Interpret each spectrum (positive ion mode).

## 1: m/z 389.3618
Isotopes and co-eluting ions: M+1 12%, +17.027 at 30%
57.071 / 100.0 C4H9+, 71.086 / 30.1 C5H11+, 57.034 / 28.9 C3H5O+, 55.055 / 16.6 C4H7+, 59.050 / 13.8 C3H7O+, 75.045 / 10.2 C3H7O2+, 85.102 / 9.3 C6H13+, 53.003 / 7.8 C3HO+, 101.060 / 6.2 C5H9O2+
Identity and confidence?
C23H49O4+; most likely C23H48O4 as [M+H]+. No structure assigned. Confidence 0.98. Retention 907 s. CE 55.
Ranked candidates for C23H48O4 [M+H]+: CCCCCCCCCCCCCCCCCCOCC(O)COCCO (in silico): 8% | 3-(2-octadecoxyethoxy)propane-1,2-diol, CCCCCCCCCCCCCCCCCCOCCOCC(O)CO: 6% | CC(C)CCCCCCCCCCCCCCCOCC(O)COCCO (in silico): 4% | not listed: 82%

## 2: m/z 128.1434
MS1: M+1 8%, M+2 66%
86.097 / 100.0 C5H12N+ (loss of C3H6), 128.143 / 62.1 C8H18N+ precursor, 69.071 / 14.4 C5H9+ (loss of C3H9N), 58.066 / 14.1 C3H8N+ (loss of C5H10), 55.055 / 9.5 C4H7+ (loss of C4H11N), 87.100 / 4.9, 83.086 / 4.9 C6H11+ (loss of C2H7N)
Which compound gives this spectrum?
C8H18N+; most likely C8H17N as [M+H]+. No structure assigned. Confidence 0.92. Retention 923 s. CE 55.

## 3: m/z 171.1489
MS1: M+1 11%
72.045 / 100.0 C3H6NO+ (loss of C6H13N), 89.071 / 39.6 C3H9N2O+ (loss of C6H10), 83.086 / 28.2 C6H11+ (loss of C3H8N2O), 55.055 / 25.2 C4H7+, 171.149 / 9.3 C9H19N2O+ precursor
What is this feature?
C9H19N2O+; most likely C9H18N2O as [M+H]+. No structure assigned. Confidence 0.98. Retention 907 s. CE 55.
Ranked candidates for C9H18N2O [M+H]+: 3-Cyclohexyl-1,1-dimethylurea, CN(C)C(=O)NC1CCCCC1: 26% | not listed: 74%

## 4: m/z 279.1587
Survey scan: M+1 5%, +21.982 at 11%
149.023 / 100.0 C8H5O3+, 67.055 / 19.3 C5H7+, 81.070 / 15.3 C6H9+, 121.028 / 10.9 C7H5O2+, 95.086 / 10.8 C7H11+, 150.027 / 7.0, 57.071 / 6.1 C4H9+
Annotation?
Dibutyl phthalate, C16H22O4, [M+H]+, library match (level 2). SMILES CCCCOC(=O)c1ccccc1C(=O)OCCCC Stereochemistry is not determined. Retention 943 s. CE 55.

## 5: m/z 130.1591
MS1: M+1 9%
88.113 / 100.0 C5H14N+ (loss of C3H6), 130.159 / 73.3 C8H20N+ precursor, 89.116 / 5.2, 86.097 / 4.9 C5H12N+ (loss of C3H8)
What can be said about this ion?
Composition C8H20N+; not identified further. Class: Organonitrogen compounds. Confidence 1.00. Retention 914 s. CE 55.

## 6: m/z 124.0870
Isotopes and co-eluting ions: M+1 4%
124.087 / 100.0 C6H10N3+ precursor, 83.061 / 11.6 C4H7N2+ (loss of C2H3N), 84.045 / 4.6, 107.061 / 1.1 C6H7N2+ (loss of NH3), 81.071 / 1.1, 68.050 / 1.0 C4H6N+ (loss of C2H4N2), 50.053 / 0.7
Best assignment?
Composition C6H10N3+; not identified further. Confidence 1.00. Retention 916 s. CE 55.

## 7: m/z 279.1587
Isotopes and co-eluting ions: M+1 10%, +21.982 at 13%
149.023 / 100.0 C8H5O3+, 67.055 / 24.0 C5H7+, 81.070 / 22.3 C6H9+, 95.086 / 11.8 C7H11+, 121.029 / 10.2 C7H5O2+, 57.071 / 6.7 C4H9+, 150.027 / 4.4
What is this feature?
[M+H]+ of Dibutyl phthalate (C16H22O4); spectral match. CCCCOC(=O)c1ccccc1C(=O)OCCCC A positional isomer or stereoisomer could give the same spectrum. Retention 934 s. CE 55.

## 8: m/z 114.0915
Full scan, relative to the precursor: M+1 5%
114.092 / 100.0 C6H12NO+ precursor, 79.055 / 12.0 C6H7+ (loss of H2O + NH3), 69.071 / 9.9 C5H9+ (loss of CH3NO), 96.081 / 8.4 C6H10N+ (loss of H2O), 55.055 / 4.5 C4H7+ (loss of C2H5NO), 97.065 / 3.5 C6H9O+ (loss of NH3), 69.045 / 3.5, 55.019 / 2.8 C3H3O+ (loss of C3H9N), 91.058 / 1.9, 67.055 / 1.7 C5H7+ (loss of CH5NO), 72.082 / 1.7 C4H10N+ (loss of C2H2O), 59.050 / 1.4 C3H7O+ (loss of C3H5N), 74.061 / 1.4 C3H8NO+ (loss of C3H4), 68.050 / 1.3 C4H6N+ (loss of C2H6O)
Annotation?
Composition C6H12NO+; not identified further. Confidence 1.00. Retention 946 s. CE 55.

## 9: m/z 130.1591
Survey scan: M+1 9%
88.113 / 100.0 C5H14N+ (loss of C3H6), 130.159 / 71.4 C8H20N+ precursor
Annotation?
Composition C8H20N+; not identified further. Confidence 1.00. Retention 947 s. CE 55.

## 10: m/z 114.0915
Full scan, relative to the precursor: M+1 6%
114.091 / 100.0 C6H12NO+ precursor, 79.055 / 12.0 C6H7+ (loss of H2O + NH3), 69.071 / 11.5 C5H9+ (loss of CH3NO), 96.081 / 9.6 C6H10N+ (loss of H2O), 55.055 / 5.0 C4H7+ (loss of C2H5NO), 69.045 / 3.6, 97.065 / 3.2 C6H9O+ (loss of NH3), 55.019 / 2.6 C3H3O+ (loss of C3H9N), 91.058 / 2.1, 74.061 / 1.7 C3H8NO+ (loss of C3H4), 59.050 / 1.7 C3H7O+ (loss of C3H5N), 72.081 / 1.5 C4H10N+ (loss of C2H2O), 68.050 / 1.4 C4H6N+ (loss of C2H6O), 72.938 / 1.3
What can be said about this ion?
Composition C6H12NO+; not identified further. Confidence 1.00. Retention 937 s. CE 55.

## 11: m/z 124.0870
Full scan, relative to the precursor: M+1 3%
124.087 / 100.0 C6H10N3+ precursor, 83.061 / 10.4 C4H7N2+ (loss of C2H3N), 84.045 / 6.0, 81.070 / 2.6, 55.055 / 1.1 C4H7+ (loss of C2H3N3), 84.064 / 1.0, 81.036 / 1.0
Identity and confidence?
Composition C6H10N3+; not identified further. Confidence 0.96. Retention 934 s. CE 55.

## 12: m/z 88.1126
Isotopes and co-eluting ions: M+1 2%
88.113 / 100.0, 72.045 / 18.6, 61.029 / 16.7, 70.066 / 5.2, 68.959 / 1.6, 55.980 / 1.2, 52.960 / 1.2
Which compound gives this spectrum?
No confident match or formula. Retention 932 s. CE 55.

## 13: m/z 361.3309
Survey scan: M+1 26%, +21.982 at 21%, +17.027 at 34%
57.071 / 100.0 C4H9+, 71.086 / 36.2 C5H11+, 57.034 / 35.4 C3H5O+, 59.050 / 20.0 C3H7O+, 55.055 / 19.8 C4H7+, 75.045 / 14.6 C3H7O2+, 101.060 / 9.1 C5H9O2+, 53.003 / 8.5 C3HO+, 85.102 / 4.1 C6H13+
What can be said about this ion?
C21H45O4+; most likely C21H44O4 as [M+H]+. No structure assigned. Confidence 0.98. Retention 947 s. CE 55.
Ranked candidates for C21H44O4 [M+H]+: 1-hexadecoxy-3-(2-hydroxyethoxy)propan-2-ol, CCCCCCCCCCCCCCCCOCC(O)COCCO: 44% | 3-(2-hexadecoxyethoxy)propane-1,2-diol, CCCCCCCCCCCCCCCCOCCOCC(O)CO: 6% | CCCCCCCCCCCCCCCCOCC(CO)OCCO (in silico): 3% | not listed: 47%

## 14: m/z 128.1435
86.097 / 100.0 C5H12N+ (loss of C3H6), 128.143 / 50.6 C8H18N+ precursor, 58.066 / 13.5 C3H8N+ (loss of C5H10), 69.071 / 12.5 C5H9+ (loss of C3H9N), 55.055 / 9.4 C4H7+ (loss of C4H11N), 87.100 / 5.2, 83.086 / 4.0 C6H11+ (loss of C2H7N)
Which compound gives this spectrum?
C8H18N+; most likely C8H17N as [M+H]+. No structure assigned. Confidence 0.92. Retention 913 s. CE 55.

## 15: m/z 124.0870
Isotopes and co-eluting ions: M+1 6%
124.087 / 100.0 C6H10N3+ precursor, 83.061 / 12.9 C4H7N2+ (loss of C2H3N), 84.045 / 4.4, 107.061 / 1.7 C6H7N2+ (loss of NH3), 81.070 / 1.2, 95.050 / 1.0, 63.024 / 0.8, 73.038 / 0.8, 55.898 / 0.7
Identity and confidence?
Composition C6H10N3+; not identified further. Confidence 0.98. Retention 906 s. CE 55.

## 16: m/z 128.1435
86.097 / 100.0 C5H12N+ (loss of C3H6), 128.143 / 57.9 C8H18N+ precursor, 69.071 / 14.1 C5H9+ (loss of C3H9N), 58.066 / 12.0 C3H8N+ (loss of C5H10), 55.055 / 7.2 C4H7+ (loss of C4H11N), 83.086 / 5.0 C6H11+ (loss of C2H7N)
What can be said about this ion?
C8H18N+; most likely C8H17N as [M+H]+. No structure assigned. Confidence 0.92. Retention 942 s. CE 55.

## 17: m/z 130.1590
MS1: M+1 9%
88.113 / 100.0 C5H14N+ (loss of C3H6), 130.159 / 65.7 C8H20N+ precursor
What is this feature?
Composition C8H20N+; not identified further. Confidence 1.00. Retention 938 s. CE 55.

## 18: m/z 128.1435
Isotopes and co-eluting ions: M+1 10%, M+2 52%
86.097 / 100.0 C5H12N+ (loss of C3H6), 128.143 / 58.7 C8H18N+ precursor, 58.066 / 15.5 C3H8N+ (loss of C5H10), 69.071 / 15.0 C5H9+ (loss of C3H9N), 55.055 / 9.2 C4H7+ (loss of C4H11N), 83.086 / 4.6 C6H11+ (loss of C2H7N), 87.100 / 4.6
Annotation?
C8H18N+; most likely C8H17N as [M+H]+. No structure assigned. Confidence 0.92. Retention 932 s. CE 55.

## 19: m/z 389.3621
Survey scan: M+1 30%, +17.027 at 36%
57.071 / 100.0 C4H9+, 57.034 / 37.9 C3H5O+, 71.086 / 30.2 C5H11+, 55.055 / 24.2 C4H7+, 85.102 / 13.5 C6H13+, 59.050 / 13.4 C3H7O+, 75.045 / 10.3 C3H7O2+, 53.003 / 8.1 C3HO+, 101.060 / 7.3 C5H9O2+, 69.071 / 4.3 C5H9+
What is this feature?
C23H49O4+; most likely C23H48O4 as [M+H]+. No structure assigned. Class: Glycerolipids. Confidence 0.98. Retention 926 s. CE 55.
Ranked candidates for C23H48O4 [M+H]+: CCCCCCCCCCCCCCCCCCOCC(O)COCCO (in silico): 8% | 3-(2-octadecoxyethoxy)propane-1,2-diol, CCCCCCCCCCCCCCCCCCOCCOCC(O)CO: 6% | CC(C)CCCCCCCCCCCCCCCOCC(O)COCCO (in silico): 4% | not listed: 82%

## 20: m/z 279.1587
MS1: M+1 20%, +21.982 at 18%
149.023 / 100.0 C8H5O3+, 67.055 / 26.6 C5H7+, 81.070 / 23.5 C6H9+, 95.086 / 14.4 C7H11+, 121.028 / 11.8 C7H5O2+, 150.027 / 6.2, 57.071 / 5.4 C4H9+, 79.055 / 5.0 C6H7+
Identity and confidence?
C16H22O4, seen as [M+H]+. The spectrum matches Dibutyl phthalate, C(CCC)OC(=O)c1ccccc1C(=O)OCCCC (MSI level 2). Regioisomers cannot be ruled out by MS2. Retention 915 s. CE 55.

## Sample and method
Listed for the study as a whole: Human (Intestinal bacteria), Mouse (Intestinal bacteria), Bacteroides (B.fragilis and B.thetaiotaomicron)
MS platform: Thermo Q-Exactive HF
Time: 24 h
Material: culture medium supernatant
Method: Fmoc-derivatization-LC-HRMS
Treatment: 13C-labelled inulin tracer
Project: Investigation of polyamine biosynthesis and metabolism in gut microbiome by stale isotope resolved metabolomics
